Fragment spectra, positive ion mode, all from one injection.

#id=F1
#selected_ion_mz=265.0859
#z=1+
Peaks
{105.034, 9%} C7H5O+
{115.055, 11%} C9H7+
{121.029, 12%} C7H5O2+
{131.049, 10%} C9H7O+
{159.044, 10%} C10H7O2+
{177.091, 8%}
{179.034, 31%}
{191.085, 39%} C15H11+ (loss of C2H2O3)
{193.101, 8%} C15H13+ (loss of C2O3)
{203.086, 7%} C16H11+ (loss of CH2O3)
{209.096, 72%} C15H13O+ (loss of C2O2)
{219.080, 100%} C16H11O+ (loss of CH2O2)
{221.096, 24%} C16H13O+ (loss of CO2)
{237.091, 47%} C16H13O2+ (loss of CO)
{237.164, 11%}
{247.076, 12%} C17H11O2+ (loss of H2O)
{247.096, 10%}
{265.086, 34%} C17H13O3+ precursor
Result: The ion is C17H13O3+. Eluted at 2109 s.

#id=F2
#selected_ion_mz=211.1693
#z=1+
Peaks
{81.071, 2%}
{95.086, 4%}
{105.070, 4%}
{119.086, 15%}
{121.101, 4%}
{123.117, 2%}
{133.101, 25%} C10H13+ (loss of C3H10O2)
{135.117, 18%} C10H15+ (loss of C3H8O2)
{175.148, 100%} C13H19+ (loss of 2 H2O)
{176.152, 5%}
{193.159, 28%} C13H21O+ (loss of H2O)
{211.169, 9%} C13H23O2+ precursor
Result: Ion C13H23O2+, likely [M+H]+ of C13H22O2; structure open. Eluted at 2091 s.

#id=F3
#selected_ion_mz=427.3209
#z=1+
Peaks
{95.086, 40%} C7H11+
{107.086, 22%} C8H11+
{113.096, 56%} C7H13O+
{131.086, 31%} C10H11+
{147.117, 66%} C11H15+
{149.132, 100%} C11H17+
{161.132, 28%} C12H17+
{163.148, 40%} C12H19+
{165.127, 25%} C11H17O+
{173.132, 34%} C13H17+
{191.143, 63%} C13H19O+
{235.169, 22%} C15H23O2+
{243.174, 37%} C17H23O+
{249.164, 43%}
{283.060, 22%}
{391.299, 23%} C28H39O+ (loss of 2 H2O)
{409.310, 54%} C28H41O2+ (loss of H2O)
{427.320, 25%} C28H43O3+ precursor
Result: The ion is C28H43O3+. Eluted at 2142 s.

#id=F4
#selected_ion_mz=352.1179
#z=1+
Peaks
{69.034, 3%} C4H5O+
{101.060, 2%}
{178.050, 5%} C9H8NO3+
{189.055, 2%} C11H9O3+
{202.086, 24%} C12H12NO2+
{227.164, 2%}
{228.167, 3%}
{307.096, 6%} C19H15O4+ (loss of CH3NO)
{309.112, 4%} C19H17O4+ (loss of HNCO)
{334.107, 3%} C20H16NO4+ (loss of H2O)
{335.091, 51%} C20H15O5+ (loss of NH3)
{336.095, 3%}
{352.118, 100%} C20H18NO5+ precursor
Result: The ion is C20H18NO5+. Eluted at 2132 s.

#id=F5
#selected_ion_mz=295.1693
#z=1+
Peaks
{157.050, 21%}
{183.117, 9%} C14H15+
{203.091, 4%}
{207.117, 6%} C16H15+ (loss of C4H8O2)
{209.132, 7%} C16H17+ (loss of C4H6O2)
{221.132, 9%} C17H17+ (loss of C3H6O2)
{222.140, 8%}
{225.127, 17%} C16H17O+ (loss of C4H6O)
{235.148, 5%} C18H19+ (loss of C2H4O2)
{237.164, 4%} C18H21+ (loss of C2H2O2)
{239.143, 6%} C17H19O+ (loss of C3H4O)
{249.164, 35%} C19H21+ (loss of CH2O2)
{253.122, 15%} C17H17O2+ (loss of C3H6)
{253.159, 9%} C18H21O+ (loss of C2H2O)
{267.174, 100%} C19H23O+ (loss of CO)
{268.178, 4%}
{277.195, 9%}
{295.169, 51%} C20H23O2+ precursor
Result: The ion is C20H23O2+. Eluted at 2138 s.

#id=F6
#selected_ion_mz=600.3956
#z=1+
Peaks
{89.060, 11%} C4H9O2+
{100.076, 4%}
{115.076, 5%} C6H11O2+
{123.117, 2%}
{133.086, 12%} C6H13O3+
{161.107, 27%}
{162.111, 5%}
{177.112, 3%}
{179.034, 4%}
{213.148, 100%} C12H21O3+
{214.152, 3%}
{257.175, 3%}
{295.060, 7%}
{313.070, 7%}
{414.155, 6%}
{415.158, 3%}
{432.165, 4%}
{433.168, 2%}
Result: Ion C28H58NO12+, likely [M+NH4]+ of C28H54O12; structure open. Eluted at 2089 s.

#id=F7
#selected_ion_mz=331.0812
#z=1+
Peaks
{123.081, 10%}
{171.117, 6%}
{189.127, 7%}
{211.148, 26%}
{223.148, 8%}
{241.159, 20%}
{243.065, 75%} C14H11O4+ (loss of C3H4O3)
{267.174, 6%}
{271.060, 100%} C15H11O5+ (loss of C2H4O2)
{271.169, 16%}
{285.221, 6%}
{295.060, 6%} C17H11O5+ (loss of 2 H2O)
{295.206, 20%}
{299.055, 66%} C16H11O6+ (loss of CH4O)
{313.143, 84%}
{313.180, 9%}
{313.216, 46%}
{331.081, 80%} C17H15O7+ precursor
Result: The ion is C17H15O7+. Eluted at 2115 s.

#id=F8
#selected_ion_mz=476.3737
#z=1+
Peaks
{95.086, 17%} C7H11+
{109.102, 8%} C8H13+
{119.086, 10%} C9H11+
{127.112, 14%} C8H15O+
{161.133, 11%} C12H17+
{175.148, 13%} C13H19+
{189.164, 16%} C14H21+
{203.180, 14%} C15H23+
{219.138, 97%} C14H19O2+
{221.190, 10%} C15H25O+
{249.185, 14%} C16H25O2+
{317.247, 50%} C21H33O2+
{355.263, 9%}
{405.315, 13%} C29H41O+ (loss of H9NO3)
{423.326, 89%} C29H43O2+ (loss of 2 H2O + NH3)
{424.329, 9%}
{441.336, 100%} C29H45O3+ (loss of H2O + NH3)
{442.340, 10%}
Result: Ion C29H50NO4+, likely [M+NH4]+ of C29H46O4; structure open. Eluted at 2154 s.

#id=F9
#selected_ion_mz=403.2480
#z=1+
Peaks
{183.117, 14%} C14H15+
{185.133, 20%} C14H17+
{213.164, 15%} C16H21+
{223.148, 34%} C17H19+
{241.159, 100%} C17H21O+
{255.174, 15%} C18H23O+
{259.169, 41%} C17H23O2+
{267.174, 24%} C19H23O+
{269.190, 17%} C19H25O+
{287.201, 16%} C19H27O2+
{297.221, 14%} C21H29O+
{307.206, 36%} C22H27O+ (loss of C2H8O4)
{325.071, 13%}
{325.216, 52%} C22H29O2+ (loss of C2H6O3)
{327.195, 38%} C21H27O3+ (loss of C3H8O2)
{343.227, 40%} C22H31O3+ (loss of C2H4O2)
{353.065, 25%}
{385.237, 50%} C24H33O4+ (loss of H2O)
Result: The ion is C24H35O5+. Eluted at 2149 s.

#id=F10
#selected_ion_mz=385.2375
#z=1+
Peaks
{183.117, 23%} C14H15+
{185.133, 12%} C14H17+
{223.148, 13%} C17H19+
{241.159, 20%} C17H21O+
{249.164, 16%} C19H21+
{251.179, 20%} C19H23+
{267.174, 47%} C19H23O+
{269.190, 32%} C19H25O+
{285.185, 18%} C19H25O2+
{287.200, 35%} C19H27O2+ (loss of C5H6O2)
{297.221, 21%} C21H29O+ (loss of C3H4O3)
{307.205, 40%} C22H27O+ (loss of C2H6O3)
{325.216, 54%} C22H29O2+ (loss of C2H4O2)
{327.195, 87%} C21H27O3+ (loss of C3H6O)
{329.211, 19%} C21H29O3+ (loss of C3H4O)
{343.227, 46%} C22H31O3+ (loss of C2H2O)
{357.242, 11%} C23H33O3+ (loss of CO)
{385.237, 100%} C24H33O4+ precursor
Result: The ion is C24H33O4+. Likely class: Steroids and steroid derivatives. Eluted at 2144 s.

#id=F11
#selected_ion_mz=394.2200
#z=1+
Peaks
{222.076, 29%} C11H12NO4+
{235.148, 12%} C18H19+
{239.143, 14%}
{253.158, 36%} C18H21O+
{271.169, 24%} C18H23O2+
{273.185, 30%} C18H25O2+
{281.153, 100%} C19H21O2+
{295.169, 20%} C20H23O2+ (loss of CH9NO4)
{297.185, 15%} C20H25O2+ (loss of CH7NO4)
{299.164, 32%} C19H23O3+ (loss of C2H9NO3)
{313.179, 46%} C20H25O3+ (loss of CH7NO3)
{315.195, 74%} C20H27O3+ (loss of CH5NO3)
{317.174, 12%} C19H25O4+ (loss of C2H7NO2)
{323.164, 17%} C21H23O3+ (loss of H9NO3)
{331.190, 40%} C20H27O4+ (loss of CH5NO2)
{333.206, 37%} C20H29O4+ (loss of CH3NO2)
{341.174, 28%} C21H25O4+ (loss of 2 H2O + NH3)
{359.186, 11%} C21H27O5+ (loss of H2O + NH3)
Result: The ion is C21H32NO6+. Eluted at 2084 s.

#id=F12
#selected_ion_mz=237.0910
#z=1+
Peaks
{89.060, 7%}
{93.070, 5%}
{99.044, 7%} C5H7O2+
{115.054, 8%} C9H7+
{121.065, 7%} C8H9O+
{131.049, 6%} C9H7O+
{159.044, 8%} C10H7O2+ (loss of C6H6)
{177.055, 5%}
{177.091, 5%}
{179.034, 10%}
{181.101, 7%} C14H13+ (loss of C2O2)
{194.045, 15%}
{195.102, 7%}
{209.096, 50%} C15H13O+ (loss of CO)
{219.029, 6%}
{219.080, 10%} C16H11O+ (loss of H2O)
{222.084, 9%}
{237.091, 100%} C16H13O2+ precursor
Result: The ion is C16H13O2+. Eluted at 2097 s.

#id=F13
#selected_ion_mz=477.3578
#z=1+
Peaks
{119.086, 7%} C9H11+
{121.101, 5%} C9H13+
{127.112, 5%} C8H15O+
{161.133, 6%} C12H17+
{163.148, 5%} C12H19+
{173.133, 10%} C13H17+
{175.148, 12%} C13H19+
{189.164, 13%} C14H21+
{191.143, 6%} C13H19O+
{193.159, 6%} C13H21O+
{203.180, 10%} C15H23+
{221.190, 5%} C15H25O+
{237.148, 100%} C14H21O3+
{249.185, 9%} C16H25O2+
{373.092, 6%}
{423.326, 7%} C29H43O2+ (loss of 3 H2O)
{441.336, 13%} C29H45O3+ (loss of 2 H2O)
{459.347, 13%} C29H47O4+ (loss of H2O)
Result: Ion formula probably C29H49O5+. Eluted at 2077 s.

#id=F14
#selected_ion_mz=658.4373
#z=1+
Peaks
{89.060, 13%} C4H9O2+
{133.086, 13%} C6H13O3+
{177.112, 4%}
{227.164, 100%} C13H23O3+
{228.168, 3%}
{253.180, 2%}
{271.190, 10%} C15H27O4+
Result: Ion C31H64NO13+, likely [M+NH4]+ of C31H60O13; structure open. Eluted at 2139 s.
Candidates for C31H60O13 [M+NH4]+, with the chance of each: CC(=O)CCCCCCCCC(=O)OCCOCCOCCOCCOCCOCCOCCOCCOCCOCCO (in silico), p=0.13; C=C(CCCCCCCCC(=O)O)OCCOCCOCCOCCOCCOCCOCCOCCOCCOCCO (in silico), p=0.04; none of these, p=0.83

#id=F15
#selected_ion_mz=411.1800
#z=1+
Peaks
{109.065, 19%} C7H9O+
{113.060, 10%} C6H9O2+
{121.065, 5%} C8H9O+
{123.081, 20%} C8H11O+
{149.060, 48%} C9H9O2+
{203.034, 13%} C11H7O4+
{221.044, 80%} C11H9O5+
{243.102, 8%} C15H15O3+
{244.109, 8%}
{279.101, 15%} C18H15O3+
{283.096, 83%} C17H15O4+
{297.112, 28%} C18H17O4+
{307.096, 36%} C19H15O4+
{325.107, 100%} C19H17O5+ (loss of C5H10O)
{365.175, 6%} C23H25O4+ (loss of CH2O2)
{375.159, 7%} C24H23O4+ (loss of 2 H2O)
{392.303, 8%}
{393.169, 14%} C24H25O5+ (loss of H2O)
Result: The ion is C24H27O6+. Eluted at 2147 s.

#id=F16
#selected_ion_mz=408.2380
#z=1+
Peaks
{71.086, 11%} C5H11+
{239.143, 15%}
{249.164, 13%} C19H21+
{253.159, 10%}
{267.174, 43%} C19H23O+
{277.159, 11%} C20H21O+
{283.169, 10%} C19H23O2+
{284.172, 12%}
{285.185, 16%} C19H25O2+
{295.169, 100%} C20H23O2+
{309.185, 18%} C21H25O2+ (loss of CH9NO4)
{313.180, 21%} C20H25O3+ (loss of C2H9NO3)
{327.159, 11%} C20H23O4+ (loss of C2H11NO2)
{327.195, 28%} C21H27O3+ (loss of CH7NO3)
{337.180, 31%} C22H25O3+ (loss of H9NO3)
{345.206, 13%} C21H29O4+ (loss of CH5NO2)
{355.190, 34%} C22H27O4+ (loss of 2 H2O + NH3)
{389.284, 12%}
Result: Ion C22H34NO6+, likely [M+NH4]+ of C22H30O6; structure open. Eluted at 2121 s.

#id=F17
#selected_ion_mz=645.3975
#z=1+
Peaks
{89.060, 7%}
{123.117, 2%} C9H15+
{133.086, 6%}
{177.112, 2%}
{197.045, 1%}
{203.053, 20%} C6H12NaO6+
{213.149, 44%} C12H21O3+
{214.152, 7%}
{257.175, 2%}
{327.232, 6%}
{328.235, 2%}
{345.243, 1%}
{381.204, 5%} C22H30NaO4+
{381.239, 1%}
{465.334, 6%} C29H46NaO3+
{533.309, 7%} C28H46NaO8+
{561.303, 7%} C29H46NaO9+ (loss of C6H12)
{645.397, 100%} C35H58NaO9+ precursor
Result: Ion C35H58NaO9+, likely [M+Na]+ of C35H58O9; structure open. Eluted at 2140 s.

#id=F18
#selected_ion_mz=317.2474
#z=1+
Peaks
{133.101, 15%} C10H13+
{151.112, 38%} C10H15O+
{159.117, 10%} C12H15+
{163.112, 14%} C11H15O+
{173.132, 23%} C13H17+
{187.148, 15%} C14H19+
{199.148, 12%} C15H19+
{211.148, 18%}
{225.164, 13%}
{227.179, 36%} C17H23+ (loss of C4H10O2)
{245.190, 19%} C17H25O+ (loss of C4H8O)
{271.012, 10%}
{281.226, 80%} C21H29+ (loss of 2 H2O)
{298.188, 20%}
{299.055, 17%}
{299.202, 15%}
{299.237, 100%} C21H31O+ (loss of H2O)
{317.248, 17%} C21H33O2+ precursor
Result: The ion is C21H33O2+. Eluted at 2111 s.
Candidates for C21H32O2 [M+H]+, with the chance of each: pregnenolone, CC(=O)C1CCC2C3CC=C4CC(O)CCC4(C)C3CCC12C, p=0.07; C=CC12CCC(C)(O)CC1=CCC1C2CCC2(C)C(O)CCC12, p=0.06; CC(=O)C1CCC2C3CCC4(C)CC(=O)CCC4C3CCC12C, p=0.05; none of these, p=0.82

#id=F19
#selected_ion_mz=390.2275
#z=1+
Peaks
{209.133, 4%} C16H17+
{223.148, 6%} C17H19+
{239.143, 16%} C17H19O+
{249.164, 15%} C19H21+
{251.143, 6%}
{253.159, 7%} C18H21O+
{267.174, 51%} C19H23O+
{277.159, 5%} C20H21O+
{281.190, 6%} C20H25O+
{285.185, 16%} C19H25O2+
{295.169, 100%} C20H23O2+ (loss of C2H9NO3)
{296.173, 7%}
{309.185, 18%} C21H25O2+ (loss of CH7NO3)
{313.180, 17%} C20H25O3+ (loss of C2H7NO2)
{327.195, 27%} C21H27O3+ (loss of CH5NO2)
{337.180, 29%} C22H25O3+ (loss of 2 H2O + NH3)
{345.206, 11%} C21H29O4+ (loss of CH3NO)
{355.190, 28%} C22H27O4+ (loss of H2O + NH3)
Result: Ion C22H32NO5+, likely [M+NH4]+ of C22H28O5; structure open. Eluted at 2135 s.

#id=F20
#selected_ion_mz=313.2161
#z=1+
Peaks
{91.055, 44%} C7H7+
{92.058, 2%}
{149.023, 23%}
{159.117, 2%}
{171.117, 2%} C13H15+
{173.133, 8%} C13H17+
{179.034, 2%}
{189.127, 3%} C13H17O+
{211.148, 2%} C16H19+
{223.148, 5%} C17H19+ (loss of C4H10O2)
{239.179, 2%} C18H23+ (loss of C3H6O2)
{241.159, 12%} C17H21O+ (loss of C4H8O)
{253.159, 2%} C18H21O+ (loss of C3H8O)
{255.174, 4%} C18H23O+ (loss of C3H6O)
{277.195, 2%} C21H25+ (loss of 2 H2O)
{295.060, 5%}
{295.206, 8%} C21H27O+ (loss of H2O)
{313.216, 100%} C21H29O2+ precursor
Result: The ion is C21H29O2+. Eluted at 2081 s.

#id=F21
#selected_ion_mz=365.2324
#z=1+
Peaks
{95.086, 35%} C7H11+
{107.086, 28%} C8H11+
{111.081, 59%} C7H11O+
{121.101, 34%} C9H13+
{123.117, 100%} C9H15+
{135.117, 31%} C10H15+
{139.112, 38%} C9H15O+
{145.101, 30%} C11H13+
{147.117, 47%} C11H15+
{161.096, 27%} C11H13O+
{187.075, 48%} C12H11O2+
{189.091, 73%} C12H13O2+
{191.107, 39%} C12H15O2+
{215.179, 27%} C16H23+
{241.122, 26%}
{283.206, 33%} C20H27O+ (loss of CH6O4)
{311.200, 87%} C21H27O2+ (loss of 3 H2O)
{329.211, 29%} C21H29O3+ (loss of 2 H2O)
Result: The ion is C21H33O5+. Eluted at 2088 s.

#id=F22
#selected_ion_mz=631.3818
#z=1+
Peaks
{87.045, 1%} C4H7O2+
{89.060, 9%}
{133.086, 8%}
{177.112, 2%}
{199.133, 6%} C11H19O3+
{200.136, 1%}
{203.053, 17%} C6H12NaO6+
{243.159, 26%} C13H23O4+
{244.162, 4%}
{287.185, 6%} C15H27O5+
{331.211, 5%}
{332.215, 1%}
{367.188, 2%} C21H28NaO4+
{375.237, 2%}
{451.318, 5%} C28H44NaO3+
{519.293, 7%} C27H44NaO8+
{547.287, 7%} C28H44NaO9+ (loss of C6H12)
{631.381, 100%} C34H56NaO9+ precursor
Result: Ion C34H56NaO9+, likely [M+Na]+ of C34H56O9; structure open. Likely class: Steroids and steroid derivatives. Eluted at 2093 s.

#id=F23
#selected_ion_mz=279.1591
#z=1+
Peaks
{57.071, 11%} C4H9+
{149.023, 100%} C8H5O3+
{150.027, 2%}
{157.050, 3%}
{158.053, 4%}
{167.034, 3%}
{195.117, 7%} C15H15+ (loss of CH8O4)
{209.132, 3%}
{251.179, 9%}
{261.164, 4%}
Result: Ion C16H23O4+, likely [M+H]+ of C16H22O4; structure open. Likely class: Benzene and substituted derivatives. Eluted at 2127 s.
Candidates for C16H22O4 [M+H]+, with the chance of each: Dibutyl phthalate, CCCCOC(=O)c1ccccc1C(=O)OCCCC, p=0.30; Diisobutyl phthalate, CC(C)COC(=O)c1ccccc1C(=O)OCC(C)C, p=0.11; none of these, p=0.59

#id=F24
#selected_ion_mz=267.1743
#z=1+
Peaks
{98.985, 10%}
{133.101, 3%} C10H13+
{169.101, 3%} C13H13+ (loss of C6H10O)
{181.101, 8%} C14H13+ (loss of C5H10O)
{183.117, 10%} C14H15+ (loss of C5H8O)
{192.089, 6%}
{193.101, 3%} C15H13+ (loss of C4H10O)
{197.133, 5%} C15H17+ (loss of C4H6O)
{207.117, 8%} C16H15+ (loss of C3H8O)
{209.133, 10%} C16H17+ (loss of C3H6O)
{211.148, 4%} C16H19+ (loss of C3H4O)
{220.084, 11%}
{221.133, 8%} C17H17+ (loss of C2H6O)
{239.143, 9%} C17H19O+ (loss of C2H4)
{239.180, 13%} C18H23+ (loss of CO)
{249.164, 21%} C19H21+ (loss of H2O)
{249.184, 6%}
{267.174, 100%} C19H23O+ precursor
Result: The ion is C19H23O+. Eluted at 2119 s.

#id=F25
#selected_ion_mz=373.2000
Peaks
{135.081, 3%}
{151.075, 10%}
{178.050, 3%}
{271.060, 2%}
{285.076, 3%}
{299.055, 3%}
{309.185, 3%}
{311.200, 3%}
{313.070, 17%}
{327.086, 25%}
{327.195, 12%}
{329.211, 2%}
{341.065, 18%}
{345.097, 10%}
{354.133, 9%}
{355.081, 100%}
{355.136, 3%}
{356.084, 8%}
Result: No confident match or formula. Eluted at 2081 s.

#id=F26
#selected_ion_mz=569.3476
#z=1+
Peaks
{71.086, 30%} C5H11+
{83.086, 9%} C6H11+
{107.086, 16%} C8H11+
{177.164, 9%} C13H21+
{199.112, 13%} C14H15O+
{221.132, 12%} C17H17+
{225.127, 18%} C16H17O+
{227.164, 30%} C13H23O3+
{249.127, 11%} C18H17O+
{251.143, 20%} C18H19O+
{259.148, 11%} C20H19+
{263.143, 16%} C19H19O+
{277.159, 51%} C20H21O+
{319.205, 12%} C23H27O+
{333.258, 8%} C25H33+
{389.284, 100%} C28H37O+
{390.287, 9%}
{391.299, 9%} C28H39O+
Result: Ion C34H49O7+, likely [M+H]+ of C34H48O7; structure open. Likely class: Steroids and steroid derivatives. Eluted at 2123 s.

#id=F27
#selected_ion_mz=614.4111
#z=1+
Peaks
{89.060, 10%} C4H9O2+
{133.086, 11%} C6H13O3+
{177.112, 3%}
{227.164, 100%} C13H23O3+
{228.167, 3%}
{271.190, 9%} C15H27O4+
Result: Ion C29H60NO12+, likely [M+NH4]+ of C29H56O12; structure open. Eluted at 2137 s.

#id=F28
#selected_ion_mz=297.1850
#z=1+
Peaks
{155.086, 3%} C12H11+
{157.101, 7%} C12H13+
{159.117, 3%} C12H15+
{181.101, 6%} C14H13+
{195.117, 5%} C15H15+
{209.133, 10%} C16H17+ (loss of C4H8O2)
{211.148, 3%} C16H19+ (loss of C4H6O2)
{223.148, 7%} C17H19+ (loss of C3H6O2)
{225.164, 2%} C17H21+ (loss of C3H4O2)
{235.148, 4%} C18H19+ (loss of C2H6O2)
{237.128, 2%} C17H17O+ (loss of C3H8O)
{237.164, 17%} C18H21+ (loss of C2H4O2)
{250.167, 3%}
{251.143, 7%} C18H19O+ (loss of C2H6O)
{251.179, 11%} C19H23+ (loss of CH2O2)
{268.178, 10%}
{279.174, 15%} C20H23O+ (loss of H2O)
{297.185, 100%} C20H25O2+ precursor
Result: The ion is C20H25O2+. Eluted at 2125 s.

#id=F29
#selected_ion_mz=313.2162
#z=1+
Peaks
{91.055, 32%} C7H7+
{149.023, 16%}
{159.117, 3%} C12H15+
{171.117, 4%} C13H15+
{173.132, 7%} C13H17+
{179.034, 7%}
{211.148, 4%} C16H19+
{213.164, 4%} C16H21+
{223.148, 5%} C17H19+ (loss of C4H10O2)
{239.179, 5%} C18H23+ (loss of C3H6O2)
{241.159, 10%} C17H21O+ (loss of C4H8O)
{243.138, 9%} C16H19O2+ (loss of C5H10)
{267.065, 4%}
{267.211, 5%} C20H27+ (loss of CH2O2)
{277.195, 4%} C21H25+ (loss of 2 H2O)
{295.060, 22%}
{295.206, 12%} C21H27O+ (loss of H2O)
{313.216, 100%} C21H29O2+ precursor
Result: The ion is C21H29O2+. Eluted at 2113 s.

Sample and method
Organism or sample type: Aspergillus nidulans
Mass spectrometer: Q Exactive
Preparation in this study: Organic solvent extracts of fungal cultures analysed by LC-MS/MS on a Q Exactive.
This injection: extract: organic solvent extract; strain: FGSC A4; genotype: wild type
Project: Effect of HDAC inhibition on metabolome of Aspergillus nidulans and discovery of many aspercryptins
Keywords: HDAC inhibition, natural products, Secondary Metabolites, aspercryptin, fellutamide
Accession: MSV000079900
